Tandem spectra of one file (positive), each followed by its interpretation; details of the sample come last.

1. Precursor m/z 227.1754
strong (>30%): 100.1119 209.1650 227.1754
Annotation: The ion is C12H23N2O2+. Estimated probability 1.00. Eluted at 194 s.
Peak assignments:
227.1754 precursor
209.1650 C12H21N2O+ (H2O lost)
100.1119 C6H14N+

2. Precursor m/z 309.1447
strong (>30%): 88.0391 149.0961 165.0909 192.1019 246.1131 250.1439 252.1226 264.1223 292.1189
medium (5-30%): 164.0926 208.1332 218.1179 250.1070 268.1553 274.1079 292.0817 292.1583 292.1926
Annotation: The ion is C15H21N2O5+. Estimated probability 0.99. Eluted at 189 s.
Peak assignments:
292.1189 C15H18NO5+ (NH3 lost)
274.1079 C15H16NO4+ (H2O + NH3 lost)
264.1223 C14H18NO4+ (CH3NO lost)
252.1226 C13H18NO4+ (C2H3NO lost)
250.1439 C14H20NO3+ (CHNO2 lost)
250.1070 C13H16NO4+ (C2H5NO lost)
246.1131 C14H16NO3+ (CH5NO2 lost)
218.1179 C13H16NO2+ (C2H5NO3 lost)
208.1332 C12H18NO2+
192.1019 C11H14NO2+
165.0909 C10H13O2+
164.0926 C6H14NO4+
149.0961 C10H13O+
88.0391 C3H6NO2+

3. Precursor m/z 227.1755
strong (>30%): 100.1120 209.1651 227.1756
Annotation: The ion is C12H23N2O2+. Estimated probability 1.00. Eluted at 202 s.
Peak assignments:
227.1756 precursor
209.1651 C12H21N2O+ (H2O lost)
100.1120 C6H14N+

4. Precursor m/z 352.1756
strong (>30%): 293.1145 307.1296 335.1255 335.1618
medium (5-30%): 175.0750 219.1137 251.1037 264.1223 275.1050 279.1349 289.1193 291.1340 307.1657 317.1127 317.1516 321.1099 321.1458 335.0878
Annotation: No annotation. Eluted at 186 s.

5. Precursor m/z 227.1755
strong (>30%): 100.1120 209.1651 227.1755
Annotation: The ion is C12H23N2O2+. Estimated probability 1.00. Eluted at 193 s.
Peak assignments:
227.1755 precursor
209.1651 C12H21N2O+ (H2O lost)
100.1120 C6H14N+

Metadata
Source given for the study: environmental samples
Instrument: Q Exactive
Study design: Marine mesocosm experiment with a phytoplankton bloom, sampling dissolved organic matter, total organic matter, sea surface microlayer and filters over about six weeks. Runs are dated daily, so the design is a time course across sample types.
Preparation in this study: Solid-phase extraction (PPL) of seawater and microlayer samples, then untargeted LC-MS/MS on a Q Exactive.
Extract: solid-phase extraction (PPL)
Setting: seaspray mesocosm
Material: total organic matter
Dataset: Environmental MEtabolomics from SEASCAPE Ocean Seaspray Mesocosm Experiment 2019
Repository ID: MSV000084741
